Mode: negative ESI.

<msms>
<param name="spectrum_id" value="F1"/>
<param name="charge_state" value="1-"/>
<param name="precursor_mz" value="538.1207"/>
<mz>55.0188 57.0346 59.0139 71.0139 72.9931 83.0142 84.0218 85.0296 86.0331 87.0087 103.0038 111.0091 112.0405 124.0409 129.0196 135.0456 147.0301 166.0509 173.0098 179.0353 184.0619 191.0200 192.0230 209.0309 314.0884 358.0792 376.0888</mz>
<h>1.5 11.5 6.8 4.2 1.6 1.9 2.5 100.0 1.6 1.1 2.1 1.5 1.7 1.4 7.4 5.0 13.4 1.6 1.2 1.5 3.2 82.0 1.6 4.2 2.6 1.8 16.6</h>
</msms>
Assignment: Ion C23H24NO14-; neutral C23H25NO14, RDBE 12; structure open. Energy setting: 27.5.
Peak assignments: m/z 57.0346 C3H5O-; m/z 59.0139 C2H3O2-; m/z 71.0139 C3H3O2-; m/z 85.0296 C4H5O2-; m/z 129.0196 C5H5O4-; m/z 135.0456 C8H7O2-; m/z 147.0301 C5H7O5-; m/z 191.0200 C6H7O7-; m/z 209.0309 C6H9O8-; m/z 376.0888 C14H18NO11-

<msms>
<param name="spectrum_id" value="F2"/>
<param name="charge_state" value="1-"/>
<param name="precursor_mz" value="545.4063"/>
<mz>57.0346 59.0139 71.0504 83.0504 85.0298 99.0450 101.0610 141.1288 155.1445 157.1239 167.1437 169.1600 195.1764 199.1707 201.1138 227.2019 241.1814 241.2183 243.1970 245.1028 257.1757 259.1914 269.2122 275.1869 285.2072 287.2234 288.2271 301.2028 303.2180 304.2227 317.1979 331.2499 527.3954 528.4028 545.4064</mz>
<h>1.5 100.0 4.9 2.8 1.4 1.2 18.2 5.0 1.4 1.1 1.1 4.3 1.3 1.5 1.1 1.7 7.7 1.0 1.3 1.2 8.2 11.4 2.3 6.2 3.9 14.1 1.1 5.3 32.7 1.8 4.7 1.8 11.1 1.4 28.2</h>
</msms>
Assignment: C30H57O8-; most likely C30H58O8 as [M-H]-. No structure assigned. Confidence 0.98. Energy setting: 27.5.
Peak assignments: m/z 59.0139 C2H3O2-; m/z 71.0504 C4H7O-; m/z 101.0610 C5H9O2-; m/z 141.1288 C9H17O-; m/z 169.1600 C11H21O-; m/z 241.1814 C14H25O3-; m/z 257.1757 C14H25O4-; m/z 259.1914 C14H27O4-; m/z 275.1869 C14H27O5-; m/z 287.2234 C16H31O4-; m/z 301.2028 C16H29O5-; m/z 303.2180 C16H31O5-; m/z 317.1979 C16H29O6-; m/z 527.3954 C30H55O7- (H2O lost); m/z 545.4064 C30H57O8- precursor

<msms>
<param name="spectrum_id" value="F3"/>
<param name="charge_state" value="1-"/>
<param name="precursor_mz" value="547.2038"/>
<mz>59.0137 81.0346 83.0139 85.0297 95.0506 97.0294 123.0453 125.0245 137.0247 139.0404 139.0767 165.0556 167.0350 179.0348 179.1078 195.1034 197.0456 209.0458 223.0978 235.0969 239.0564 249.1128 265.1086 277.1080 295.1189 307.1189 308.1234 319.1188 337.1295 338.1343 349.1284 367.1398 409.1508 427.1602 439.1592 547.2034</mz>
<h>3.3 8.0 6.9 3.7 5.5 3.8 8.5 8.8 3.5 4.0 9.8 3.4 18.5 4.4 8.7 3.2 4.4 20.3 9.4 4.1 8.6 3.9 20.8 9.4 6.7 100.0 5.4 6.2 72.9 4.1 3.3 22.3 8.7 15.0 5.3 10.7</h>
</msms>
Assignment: C24H35O14-; most likely C24H36O14 as [M-H]-. No structure assigned. Confidence 0.99. Energy setting: 27.5.
Peak assignments: m/z 81.0346 C5H5O-; m/z 83.0139 C4H3O2-; m/z 95.0506 C6H7O-; m/z 123.0453 C7H7O2-; m/z 125.0245 C6H5O3-; m/z 139.0404 C7H7O3-; m/z 139.0767 C8H11O2-; m/z 167.0350 C8H7O4-; m/z 179.0348 C9H7O4-; m/z 179.1078 C11H15O2-; m/z 197.0456 C9H9O5-; m/z 209.0458 C10H9O5-; m/z 223.0978 C12H15O4-; m/z 239.0564 C11H11O6-; m/z 265.1086 C14H17O5-; m/z 277.1080 C15H17O5-; m/z 295.1189 C15H19O6-; m/z 307.1189 C16H19O6-; m/z 319.1188 C17H19O6-; m/z 337.1295 C17H21O7-; m/z 367.1398 C18H23O8-; m/z 409.1508 C20H25O9-; m/z 547.2034 C24H35O14- precursor

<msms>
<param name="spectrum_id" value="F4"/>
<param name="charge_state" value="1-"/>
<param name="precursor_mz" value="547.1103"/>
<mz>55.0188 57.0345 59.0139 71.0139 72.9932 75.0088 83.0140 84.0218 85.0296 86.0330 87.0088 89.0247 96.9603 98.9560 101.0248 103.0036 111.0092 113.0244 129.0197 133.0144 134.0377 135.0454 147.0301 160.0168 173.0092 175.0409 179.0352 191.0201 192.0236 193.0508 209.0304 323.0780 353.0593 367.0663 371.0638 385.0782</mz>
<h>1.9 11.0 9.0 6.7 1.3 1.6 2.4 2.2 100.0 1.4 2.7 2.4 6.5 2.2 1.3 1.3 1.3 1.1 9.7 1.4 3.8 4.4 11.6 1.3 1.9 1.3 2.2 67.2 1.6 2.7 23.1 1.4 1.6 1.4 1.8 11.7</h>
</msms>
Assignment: C25H23O14-; most likely C25H24O14 as [M-H]-. No structure assigned. Class: Organooxygen compounds. Confidence 1.00. Energy setting: 27.5.
Peak assignments: m/z 57.0345 C3H5O-; m/z 59.0139 C2H3O2-; m/z 71.0139 C3H3O2-; m/z 85.0296 C4H5O2-; m/z 129.0197 C5H5O4-; m/z 135.0454 C8H7O2-; m/z 147.0301 C5H7O5-; m/z 191.0201 C6H7O7-; m/z 209.0304 C6H9O8-; m/z 385.0782 C16H17O11-

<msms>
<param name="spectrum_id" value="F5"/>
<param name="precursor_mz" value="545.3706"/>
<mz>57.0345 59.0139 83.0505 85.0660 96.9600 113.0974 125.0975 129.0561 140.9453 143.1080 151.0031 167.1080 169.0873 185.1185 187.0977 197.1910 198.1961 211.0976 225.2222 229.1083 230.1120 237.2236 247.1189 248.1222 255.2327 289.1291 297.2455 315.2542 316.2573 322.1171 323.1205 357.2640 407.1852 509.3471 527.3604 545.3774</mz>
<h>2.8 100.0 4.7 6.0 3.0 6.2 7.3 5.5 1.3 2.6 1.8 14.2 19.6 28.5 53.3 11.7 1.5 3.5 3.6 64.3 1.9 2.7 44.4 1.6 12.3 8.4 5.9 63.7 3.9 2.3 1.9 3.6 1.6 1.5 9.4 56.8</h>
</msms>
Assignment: Not annotated. Energy setting: 27.5.

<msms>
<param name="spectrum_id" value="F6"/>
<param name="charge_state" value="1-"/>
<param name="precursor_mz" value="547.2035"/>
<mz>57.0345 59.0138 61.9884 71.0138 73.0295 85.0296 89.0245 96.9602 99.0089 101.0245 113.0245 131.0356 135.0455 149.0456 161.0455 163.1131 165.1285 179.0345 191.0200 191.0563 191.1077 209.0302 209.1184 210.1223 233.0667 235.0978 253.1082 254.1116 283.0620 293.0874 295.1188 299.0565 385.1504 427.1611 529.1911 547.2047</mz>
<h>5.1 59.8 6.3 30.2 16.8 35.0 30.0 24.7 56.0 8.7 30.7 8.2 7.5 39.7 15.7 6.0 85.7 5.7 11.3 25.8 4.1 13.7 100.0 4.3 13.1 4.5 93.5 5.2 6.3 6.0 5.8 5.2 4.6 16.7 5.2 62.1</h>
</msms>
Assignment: Ion formula C24H35O14-; adduct and structure open. Confidence 0.99. Energy setting: 27.5.
Peak assignments: m/z 57.0345 C3H5O-; m/z 59.0138 C2H3O2-; m/z 71.0138 C3H3O2-; m/z 73.0295 C3H5O2-; m/z 85.0296 C4H5O2-; m/z 89.0245 C3H5O3-; m/z 99.0089 C4H3O3-; m/z 101.0245 C4H5O3-; m/z 113.0245 C5H5O3-; m/z 131.0356 C5H7O4-; m/z 135.0455 C8H7O2-; m/z 149.0456 C5H9O5-; m/z 161.0455 C6H9O5-; m/z 163.1131 C11H15O-; m/z 165.1285 C11H17O-; m/z 179.0345 C9H7O4-; m/z 191.0200 C6H7O7-; m/z 191.0563 C7H11O6-; m/z 191.1077 C12H15O2-; m/z 209.0302 C6H9O8-; m/z 209.1184 C12H17O3-; m/z 233.0667 C9H13O7-; m/z 235.0978 C13H15O4-; m/z 253.1082 C13H17O5-; m/z 283.0620 C16H11O5-; m/z 293.0874 C11H17O9-; m/z 295.1188 C15H19O6-; m/z 299.0565 C16H11O6-; m/z 385.1504 C18H25O9-; m/z 427.1611 C20H27O10-; m/z 547.2047 C24H35O14- precursor

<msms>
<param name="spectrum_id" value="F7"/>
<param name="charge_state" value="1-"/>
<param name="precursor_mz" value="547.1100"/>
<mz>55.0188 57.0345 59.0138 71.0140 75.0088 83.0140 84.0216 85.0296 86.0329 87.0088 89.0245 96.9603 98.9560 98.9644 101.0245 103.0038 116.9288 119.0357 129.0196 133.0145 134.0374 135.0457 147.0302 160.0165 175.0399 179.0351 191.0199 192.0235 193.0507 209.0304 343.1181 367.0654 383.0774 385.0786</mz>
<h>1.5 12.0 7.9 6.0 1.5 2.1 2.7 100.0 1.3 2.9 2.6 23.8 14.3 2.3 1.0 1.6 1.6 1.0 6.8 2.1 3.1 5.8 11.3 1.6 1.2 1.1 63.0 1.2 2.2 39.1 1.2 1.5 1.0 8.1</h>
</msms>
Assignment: C25H23O14-; most likely C25H24O14 as [M-H]-. No structure assigned. Class: Organooxygen compounds. Confidence 0.99. Energy setting: 27.5.
Peak assignments: m/z 57.0345 C3H5O-; m/z 59.0138 C2H3O2-; m/z 71.0140 C3H3O2-; m/z 85.0296 C4H5O2-; m/z 129.0196 C5H5O4-; m/z 135.0457 C8H7O2-; m/z 147.0302 C5H7O5-; m/z 191.0199 C6H7O7-; m/z 209.0304 C6H9O8-; m/z 385.0786 C16H17O11-

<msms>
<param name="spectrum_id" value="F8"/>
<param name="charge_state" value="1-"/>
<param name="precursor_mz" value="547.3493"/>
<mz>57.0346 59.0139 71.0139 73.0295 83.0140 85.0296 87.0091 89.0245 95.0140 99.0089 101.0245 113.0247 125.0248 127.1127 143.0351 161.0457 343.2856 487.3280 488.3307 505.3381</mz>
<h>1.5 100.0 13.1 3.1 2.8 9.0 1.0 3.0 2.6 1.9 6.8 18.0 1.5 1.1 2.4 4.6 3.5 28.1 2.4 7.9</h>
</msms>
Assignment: Ion formula C28H51O10-; adduct and structure open. Confidence 0.99. Energy setting: 27.5.
Peak assignments: m/z 59.0139 C2H3O2-; m/z 71.0139 C3H3O2-; m/z 85.0296 C4H5O2-; m/z 101.0245 C4H5O3-; m/z 113.0247 C5H5O3-; m/z 161.0457 C6H9O5-; m/z 487.3280 C26H47O8- (C2H4O2 lost); m/z 505.3381 C26H49O9- (C2H2O lost)

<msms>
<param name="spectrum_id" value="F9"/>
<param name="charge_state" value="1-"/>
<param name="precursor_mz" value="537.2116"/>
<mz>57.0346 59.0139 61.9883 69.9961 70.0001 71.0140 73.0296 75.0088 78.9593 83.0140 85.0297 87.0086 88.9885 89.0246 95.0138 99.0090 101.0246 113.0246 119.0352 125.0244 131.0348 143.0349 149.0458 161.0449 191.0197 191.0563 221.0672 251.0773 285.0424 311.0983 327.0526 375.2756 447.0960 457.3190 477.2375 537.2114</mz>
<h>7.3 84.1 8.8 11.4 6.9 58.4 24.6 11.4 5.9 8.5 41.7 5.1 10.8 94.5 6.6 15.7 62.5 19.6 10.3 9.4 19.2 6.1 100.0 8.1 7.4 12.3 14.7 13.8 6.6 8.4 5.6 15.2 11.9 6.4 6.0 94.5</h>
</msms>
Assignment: C24H38ClO11-; most likely C24H38O11 as [M+Cl]-. No structure assigned. Confidence 0.94. Energy setting: 27.5.
Structure candidates for C24H38O11 [M+Cl]-, most likely first: CC(=O)C=CC1=C(C)CC(OC2OC(COC3OCC(O)(CO)C3O)C(O)C(O)C2O)CC1(C)C 0.38; 3-Oxo-alpha-ionol 9-[apiosyl-(1->6)-glucoside], CC1=CC(=O)CC(C)(C)C1C=CC(C)OC1OC(COC2OCC(O)(CO)C2O)C(O)C(O)C1O 0.07; something else 0.55
Peak assignments: m/z 57.0346 C3H5O-; m/z 59.0139 C2H3O2-; m/z 71.0140 C3H3O2-; m/z 73.0296 C3H5O2-; m/z 75.0088 C2H3O3-; m/z 78.9593 CClO2-; m/z 83.0140 C4H3O2-; m/z 85.0297 C4H5O2-; m/z 87.0086 C3H3O3-; m/z 88.9885 C2HO4-; m/z 89.0246 C3H5O3-; m/z 95.0138 C5H3O2-; m/z 99.0090 C4H3O3-; m/z 101.0246 C4H5O3-; m/z 113.0246 C5H5O3-; m/z 119.0352 C4H7O4-; m/z 125.0244 C6H5O3-; m/z 131.0348 C5H7O4-; m/z 143.0349 C6H7O4-; m/z 149.0458 C5H9O5-; m/z 161.0449 C6H9O5-; m/z 191.0197 C6H7O7-; m/z 191.0563 C7H11O6-; m/z 221.0672 C8H13O7-; m/z 251.0773 C9H15O8-; m/z 311.0983 C11H19O10-; m/z 537.2114 C24H38ClO11- precursor

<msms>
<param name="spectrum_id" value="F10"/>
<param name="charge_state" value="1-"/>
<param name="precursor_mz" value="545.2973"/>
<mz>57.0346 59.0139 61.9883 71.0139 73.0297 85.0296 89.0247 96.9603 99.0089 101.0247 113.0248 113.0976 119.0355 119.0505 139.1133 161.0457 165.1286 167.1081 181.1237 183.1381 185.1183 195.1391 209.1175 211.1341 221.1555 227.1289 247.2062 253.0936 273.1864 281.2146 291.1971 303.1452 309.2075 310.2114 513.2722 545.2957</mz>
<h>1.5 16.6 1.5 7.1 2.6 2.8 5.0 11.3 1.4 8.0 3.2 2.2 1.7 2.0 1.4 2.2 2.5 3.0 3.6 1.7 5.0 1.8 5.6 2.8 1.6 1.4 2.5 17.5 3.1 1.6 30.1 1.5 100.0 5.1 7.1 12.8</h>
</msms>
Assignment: C27H45O11-; most likely C27H46O11 as [M-H]-. No structure assigned. Confidence 0.93. Energy setting: 27.5.
Peak assignments: m/z 59.0139 C2H3O2-; m/z 71.0139 C3H3O2-; m/z 89.0247 C3H5O3-; m/z 101.0247 C4H5O3-; m/z 185.1183 C10H17O3-; m/z 253.0936 C9H17O8-; m/z 291.1971 C18H27O3-; m/z 309.2075 C18H29O4-; m/z 513.2722 C26H41O10- (CH4O lost); m/z 545.2957 C27H45O11- precursor

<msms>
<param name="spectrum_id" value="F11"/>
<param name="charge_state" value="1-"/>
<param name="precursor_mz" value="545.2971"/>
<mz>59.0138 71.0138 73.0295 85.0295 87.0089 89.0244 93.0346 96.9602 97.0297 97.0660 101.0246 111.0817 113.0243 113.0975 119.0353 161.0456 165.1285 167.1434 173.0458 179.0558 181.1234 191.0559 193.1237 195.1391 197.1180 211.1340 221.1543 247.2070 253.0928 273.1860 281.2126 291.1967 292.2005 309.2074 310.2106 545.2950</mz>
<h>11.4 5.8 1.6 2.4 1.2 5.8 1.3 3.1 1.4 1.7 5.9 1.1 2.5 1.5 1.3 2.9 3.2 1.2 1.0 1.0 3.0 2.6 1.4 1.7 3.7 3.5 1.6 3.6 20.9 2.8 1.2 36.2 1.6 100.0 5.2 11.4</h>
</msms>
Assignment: Ion formula C27H45O11-; adduct and structure open. Confidence 0.96. Energy setting: 27.5.
Peak assignments: m/z 59.0138 C2H3O2-; m/z 71.0138 C3H3O2-; m/z 89.0244 C3H5O3-; m/z 101.0246 C4H5O3-; m/z 253.0928 C9H17O8-; m/z 291.1967 C18H27O3-; m/z 309.2074 C18H29O4-; m/z 545.2950 C27H45O11- precursor

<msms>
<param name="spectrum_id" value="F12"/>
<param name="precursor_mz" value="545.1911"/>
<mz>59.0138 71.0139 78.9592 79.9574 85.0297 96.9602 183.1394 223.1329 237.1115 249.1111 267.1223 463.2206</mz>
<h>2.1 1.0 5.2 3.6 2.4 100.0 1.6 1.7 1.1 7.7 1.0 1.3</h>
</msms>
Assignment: No annotation. Energy setting: 27.5.

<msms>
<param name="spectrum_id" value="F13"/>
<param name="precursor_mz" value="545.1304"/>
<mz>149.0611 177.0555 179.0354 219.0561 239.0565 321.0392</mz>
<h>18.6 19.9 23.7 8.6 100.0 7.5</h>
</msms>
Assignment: Not annotated. Energy setting: 27.5.

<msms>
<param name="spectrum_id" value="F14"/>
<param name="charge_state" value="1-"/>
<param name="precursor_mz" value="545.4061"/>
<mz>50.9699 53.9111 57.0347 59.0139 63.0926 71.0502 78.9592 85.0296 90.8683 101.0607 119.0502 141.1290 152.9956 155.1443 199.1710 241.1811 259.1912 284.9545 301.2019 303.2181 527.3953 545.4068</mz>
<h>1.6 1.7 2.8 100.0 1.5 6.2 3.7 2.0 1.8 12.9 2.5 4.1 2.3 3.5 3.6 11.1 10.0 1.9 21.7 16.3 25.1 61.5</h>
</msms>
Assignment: C30H57O8-; most likely C30H58O8 as [M-H]-. No structure assigned. Confidence 0.98. Energy setting: 27.5.
Peak assignments: m/z 59.0139 C2H3O2-; m/z 71.0502 C4H7O-; m/z 101.0607 C5H9O2-; m/z 141.1290 C9H17O-; m/z 241.1811 C14H25O3-; m/z 259.1912 C14H27O4-; m/z 301.2019 C16H29O5-; m/z 303.2181 C16H31O5-; m/z 527.3953 C30H55O7- (H2O lost); m/z 545.4068 C30H57O8- precursor

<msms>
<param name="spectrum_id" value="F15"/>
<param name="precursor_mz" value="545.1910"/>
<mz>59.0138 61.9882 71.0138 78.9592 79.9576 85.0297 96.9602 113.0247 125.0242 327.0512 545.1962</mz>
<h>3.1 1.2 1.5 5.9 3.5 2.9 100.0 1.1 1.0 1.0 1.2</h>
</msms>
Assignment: No annotation. Energy setting: 27.5.

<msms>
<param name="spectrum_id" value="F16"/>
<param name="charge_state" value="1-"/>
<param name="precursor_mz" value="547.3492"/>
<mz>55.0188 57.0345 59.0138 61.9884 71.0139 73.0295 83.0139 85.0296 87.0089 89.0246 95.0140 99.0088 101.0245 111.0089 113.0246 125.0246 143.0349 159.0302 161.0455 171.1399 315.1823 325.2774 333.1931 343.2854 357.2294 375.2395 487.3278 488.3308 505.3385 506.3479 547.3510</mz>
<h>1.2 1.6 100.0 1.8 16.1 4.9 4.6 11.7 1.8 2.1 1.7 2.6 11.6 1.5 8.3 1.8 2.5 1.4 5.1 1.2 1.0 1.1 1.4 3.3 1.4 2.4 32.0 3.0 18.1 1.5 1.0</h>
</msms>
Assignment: Ion formula C28H51O10-; adduct and structure open. Confidence 0.99. Energy setting: 27.5.
Peak assignments: m/z 59.0138 C2H3O2-; m/z 71.0139 C3H3O2-; m/z 73.0295 C3H5O2-; m/z 83.0139 C4H3O2-; m/z 85.0296 C4H5O2-; m/z 101.0245 C4H5O3-; m/z 113.0246 C5H5O3-; m/z 161.0455 C6H9O5-; m/z 487.3278 C26H47O8- (C2H4O2 lost); m/z 505.3385 C26H49O9- (C2H2O lost); m/z 547.3510 C28H51O10- precursor

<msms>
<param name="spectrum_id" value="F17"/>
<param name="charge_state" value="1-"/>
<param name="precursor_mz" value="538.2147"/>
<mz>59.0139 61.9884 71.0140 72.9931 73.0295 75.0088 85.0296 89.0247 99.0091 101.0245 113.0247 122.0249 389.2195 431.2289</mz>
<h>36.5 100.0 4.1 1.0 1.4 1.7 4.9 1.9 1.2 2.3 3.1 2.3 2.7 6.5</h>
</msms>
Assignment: Formula only (level 4): ion C22H36NO14-; adduct uncertain. Energy setting: 27.5.
Peak assignments: m/z 59.0139 C2H3O2-; m/z 71.0140 C3H3O2-; m/z 85.0296 C4H5O2-; m/z 431.2289 C21H35O9-

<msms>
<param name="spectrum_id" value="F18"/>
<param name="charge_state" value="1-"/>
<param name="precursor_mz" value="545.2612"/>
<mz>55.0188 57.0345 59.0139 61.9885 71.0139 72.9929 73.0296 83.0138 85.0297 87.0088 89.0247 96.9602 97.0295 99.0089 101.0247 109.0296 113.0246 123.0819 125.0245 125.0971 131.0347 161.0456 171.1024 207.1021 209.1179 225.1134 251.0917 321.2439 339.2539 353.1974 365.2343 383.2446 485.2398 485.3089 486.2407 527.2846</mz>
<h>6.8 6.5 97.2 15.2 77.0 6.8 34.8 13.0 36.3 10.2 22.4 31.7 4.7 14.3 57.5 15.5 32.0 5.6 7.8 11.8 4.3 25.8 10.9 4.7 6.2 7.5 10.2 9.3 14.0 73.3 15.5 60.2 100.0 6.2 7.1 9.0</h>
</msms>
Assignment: Best ion formula, uncertain: C26H41O12-. Confidence 0.81. Energy setting: 27.5.
Peak assignments: m/z 55.0188 C3H3O-; m/z 57.0345 C3H5O-; m/z 59.0139 C2H3O2-; m/z 71.0139 C3H3O2-; m/z 72.9929 C2HO3-; m/z 73.0296 C3H5O2-; m/z 83.0138 C4H3O2-; m/z 85.0297 C4H5O2-; m/z 87.0088 C3H3O3-; m/z 89.0247 C3H5O3-; m/z 97.0295 C5H5O2-; m/z 99.0089 C4H3O3-; m/z 101.0247 C4H5O3-; m/z 109.0296 C6H5O2-; m/z 113.0246 C5H5O3-; m/z 123.0819 C8H11O-; m/z 125.0245 C6H5O3-; m/z 125.0971 C8H13O-; m/z 131.0347 C5H7O4-; m/z 161.0456 C6H9O5-; m/z 171.1024 C9H15O3-; m/z 207.1021 C12H15O3-; m/z 209.1179 C12H17O3-; m/z 225.1134 C12H17O4-; m/z 321.2439 C20H33O3-; m/z 339.2539 C20H35O4-; m/z 353.1974 C19H29O6-; m/z 365.2343 C21H33O5-; m/z 383.2446 C21H35O6-; m/z 485.2398 C24H37O10- (C2H4O2 lost)

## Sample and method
Study organism: Rhynchosia volubilis
Acquired on: Q Exactive
Data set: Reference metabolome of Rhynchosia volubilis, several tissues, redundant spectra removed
